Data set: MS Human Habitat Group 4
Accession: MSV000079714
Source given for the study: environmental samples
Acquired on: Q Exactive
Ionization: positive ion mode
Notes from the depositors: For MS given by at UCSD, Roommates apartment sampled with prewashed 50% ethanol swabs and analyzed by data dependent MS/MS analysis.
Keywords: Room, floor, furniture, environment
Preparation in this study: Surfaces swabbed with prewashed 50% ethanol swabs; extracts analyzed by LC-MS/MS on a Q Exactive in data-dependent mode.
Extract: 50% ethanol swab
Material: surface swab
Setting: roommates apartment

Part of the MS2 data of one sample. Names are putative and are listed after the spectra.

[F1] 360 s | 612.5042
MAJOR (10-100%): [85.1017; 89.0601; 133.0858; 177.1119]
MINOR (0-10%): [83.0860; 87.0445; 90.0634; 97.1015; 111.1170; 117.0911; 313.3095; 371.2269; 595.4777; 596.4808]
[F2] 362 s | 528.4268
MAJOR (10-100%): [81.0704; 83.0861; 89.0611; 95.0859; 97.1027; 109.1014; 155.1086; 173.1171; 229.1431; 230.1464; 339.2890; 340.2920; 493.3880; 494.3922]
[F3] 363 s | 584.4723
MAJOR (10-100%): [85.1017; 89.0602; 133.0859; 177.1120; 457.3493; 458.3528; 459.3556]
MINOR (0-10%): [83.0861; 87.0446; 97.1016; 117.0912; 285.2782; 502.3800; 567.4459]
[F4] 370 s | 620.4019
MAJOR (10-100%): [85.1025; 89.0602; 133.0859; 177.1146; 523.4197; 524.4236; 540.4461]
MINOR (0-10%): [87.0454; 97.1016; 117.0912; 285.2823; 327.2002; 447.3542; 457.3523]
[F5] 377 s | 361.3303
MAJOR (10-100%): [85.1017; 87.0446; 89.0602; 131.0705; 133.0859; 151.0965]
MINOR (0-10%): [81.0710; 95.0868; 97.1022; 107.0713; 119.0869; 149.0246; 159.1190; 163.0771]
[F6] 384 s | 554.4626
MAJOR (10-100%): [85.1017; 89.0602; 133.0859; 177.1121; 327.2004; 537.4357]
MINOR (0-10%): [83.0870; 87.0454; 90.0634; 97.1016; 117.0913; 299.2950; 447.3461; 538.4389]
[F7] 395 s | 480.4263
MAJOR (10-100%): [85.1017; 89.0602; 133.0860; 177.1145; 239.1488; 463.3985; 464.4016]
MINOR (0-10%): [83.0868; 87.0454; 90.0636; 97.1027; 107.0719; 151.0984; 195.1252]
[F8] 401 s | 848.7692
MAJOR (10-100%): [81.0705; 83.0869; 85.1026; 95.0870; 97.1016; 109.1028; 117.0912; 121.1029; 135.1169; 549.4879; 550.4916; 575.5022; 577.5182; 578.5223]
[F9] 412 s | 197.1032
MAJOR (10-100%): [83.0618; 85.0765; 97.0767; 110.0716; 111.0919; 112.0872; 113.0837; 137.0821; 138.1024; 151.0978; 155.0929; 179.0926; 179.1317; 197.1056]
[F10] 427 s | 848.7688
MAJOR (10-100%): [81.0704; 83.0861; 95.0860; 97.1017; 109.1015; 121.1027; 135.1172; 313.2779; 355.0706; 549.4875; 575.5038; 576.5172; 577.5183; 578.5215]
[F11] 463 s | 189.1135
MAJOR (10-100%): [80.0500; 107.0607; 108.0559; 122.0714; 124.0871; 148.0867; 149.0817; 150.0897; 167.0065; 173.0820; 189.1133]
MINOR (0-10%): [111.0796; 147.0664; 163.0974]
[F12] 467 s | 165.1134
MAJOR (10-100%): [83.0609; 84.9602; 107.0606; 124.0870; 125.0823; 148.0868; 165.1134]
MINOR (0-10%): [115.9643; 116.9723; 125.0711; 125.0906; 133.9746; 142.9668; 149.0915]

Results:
F1 (612.5042): C32H70NO9+; most likely C32H66O9 as [M+NH4]+. No structure assigned.
Possible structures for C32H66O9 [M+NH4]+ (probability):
- CCCCCCCCCCCCCCCCOCCOCCOCCOCCOCCOCCOCCOCCO: 53%
- not listed: 47%
Peaks:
- m/z 83.0860 C6H11+
- m/z 85.1017 C6H13+
- m/z 87.0445 C4H7O2+
- m/z 97.1015 C7H13+
- m/z 117.0911 C6H13O2+
- m/z 313.3095 C20H41O2+
- m/z 371.2269 C16H35O9+
- m/z 595.4777 C32H67O9+
F2 (528.4268): C30H58NO6+; most likely C30H54O6 as [M+NH4]+. No structure assigned.
Peaks:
- m/z 81.0704 C6H9+
- m/z 83.0861 C6H11+
- m/z 95.0859 C7H11+
- m/z 109.1014 C8H13+
- m/z 173.1171 C9H17O3+
- m/z 229.1431 C12H21O4+
- m/z 339.2890 C21H39O3+
- m/z 493.3880 C30H53O5+
F3 (584.4723): C30H66NO9+; most likely C30H62O9 as [M+NH4]+. No structure assigned. Class: Organooxygen compounds.
Possible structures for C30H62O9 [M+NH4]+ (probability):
- CCCCCCCCCCCCCCOCCOCCOCCOCCOCCOCCOCCOCCO: 46%
- not listed: 54%
Peaks:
- m/z 83.0861 C6H11+
- m/z 85.1017 C6H13+
- m/z 87.0446 C4H7O2+
- m/z 89.0602 C4H9O2+
- m/z 97.1016 C7H13+
- m/z 117.0912 C6H13O2+
- m/z 133.0859 C6H13O3+
- m/z 177.1120 C8H17O4+
- m/z 285.2782 C18H37O2+
- m/z 567.4459 C30H63O9+
F4 (620.4019): Composition C28H62NO11S+; not identified further.
Peaks:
- m/z 89.0602 C4H9O2+
- m/z 97.1016 C7H13+
- m/z 117.0912 C6H13O2+
- m/z 133.0859 C6H13O3+
- m/z 177.1146 C11H15NO+•
- m/z 457.3523 C26H49O6+
- m/z 523.4197 C28H59O8+
F5 (361.3303): Composition C21H45O4+; not identified further.
Peaks:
- m/z 85.1017 C6H13+
- m/z 87.0446 C4H7O2+
- m/z 107.0713 C4H11O3+
- m/z 131.0705 C6H11O3+
- m/z 151.0965 C6H15O4+
F6 (554.4626): C29H64NO8+; most likely C29H60O8 as [M+NH4]+. No structure assigned. Class: Organooxygen compounds.
Possible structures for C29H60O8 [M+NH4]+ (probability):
- CCCCCCCCCCCCCCCOCCOCCOCCOCCOCCOCCOCCO: 48%
- not listed: 52%
Peaks:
- m/z 85.1017 C6H13+
- m/z 97.1016 C7H13+
- m/z 117.0913 C6H13O2+
- m/z 299.2950 C19H39O2+
- m/z 327.2004 C14H31O8+
- m/z 537.4357 C29H61O8+
F7 (480.4263): C26H58NO6+; most likely C26H54O6 as [M+NH4]+. No structure assigned.
Possible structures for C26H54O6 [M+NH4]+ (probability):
- 2-[2-[2-[2-(2-hexadecoxyethoxy)ethoxy]ethoxy]ethoxy]ethanol, CCCCCCCCCCCCCCCCOCCOCCOCCOCCOCCO: 30%
- not listed: 70%
Peaks:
- m/z 85.1017 C6H13+
- m/z 239.1488 C10H23O6+
- m/z 463.3985 C26H55O6+
F8 (848.7692): [M+NH4]+ of TG 50:2, C53H98O6 (rule-based lipid annotation).
Peaks:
- m/z 81.0705 C6H9+
- m/z 97.1016 C7H13+
- m/z 117.0912 C6H13O2+
- m/z 135.1169 C10H15+
- m/z 549.4879 C35H65O4+
- m/z 575.5022 C37H67O4+
- m/z 577.5182 C37H69O4+
F9 (197.1032): C8H13N4O2+; most likely C8H12N4O2 as [M+H]+. No structure assigned.
Possible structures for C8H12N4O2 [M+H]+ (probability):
- 2-acetamido-3-(1H-imidazol-5-yl)propanamide, CC(=O)NC(Cc1cnc[nH]1)C(N)=O: 9%
- N-acetyl-2-amino-3-(1H-imidazol-5-yl)propanamide, CC(=O)NC(=O)C(N)Cc1cnc[nH]1: 6%
- CC(=N)NC(Cc1cnc[nH]1)C(=O)O (in silico): 3%
- not listed: 82%
Peaks:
- m/z 85.0765 C4H9N2+
- m/z 97.0767 C5H9N2+
- m/z 110.0716 C5H8N3+
- m/z 111.0919 C6H11N2+
- m/z 112.0872 C5H10N3+
- m/z 137.0821 C6H9N4+
- m/z 138.1024 C7H12N3+
- m/z 151.0978 C7H11N4+
- m/z 155.0929 C6H11N4O+
- m/z 179.0926 C8H11N4O+
- m/z 197.1056 precursor
F10 (848.7688): Composition C53H102NO6+; not identified further. Class: Glycerolipids.
Peaks:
- m/z 81.0704 C6H9+
- m/z 83.0861 C6H11+
- m/z 95.0860 C7H11+
- m/z 97.1017 C7H13+
- m/z 109.1015 C8H13+
- m/z 135.1172 C10H15+
- m/z 313.2779 C22H35N+•
- m/z 549.4875 C35H65O4+
- m/z 575.5038 C37H67O4+
- m/z 577.5183 C37H69O4+
F11 (189.1135): Ion formula probably C10H13N4+.
Peaks:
- m/z 80.0500 C5H6N+
- m/z 107.0607 C6H7N2+
- m/z 108.0559 C5H6N3+
- m/z 122.0714 C6H8N3+
- m/z 124.0871 C6H10N3+
- m/z 147.0664 C7H7N4+
- m/z 148.0867 C8H10N3+
- m/z 149.0817 C7H9N4+
- m/z 150.0897 C7H10N4+•
- m/z 163.0974 C8H11N4+
- m/z 173.0820 C9H9N4+
- m/z 189.1133 precursor
F12 (165.1134): Composition C8H13N4+; not identified further.
Peaks:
- m/z 83.0609 C4H7N2+
- m/z 107.0606 C6H7N2+
- m/z 124.0870 C6H10N3+
- m/z 125.0823 C5H9N4+
- m/z 148.0868 C8H10N3+
- m/z 165.1134 precursor
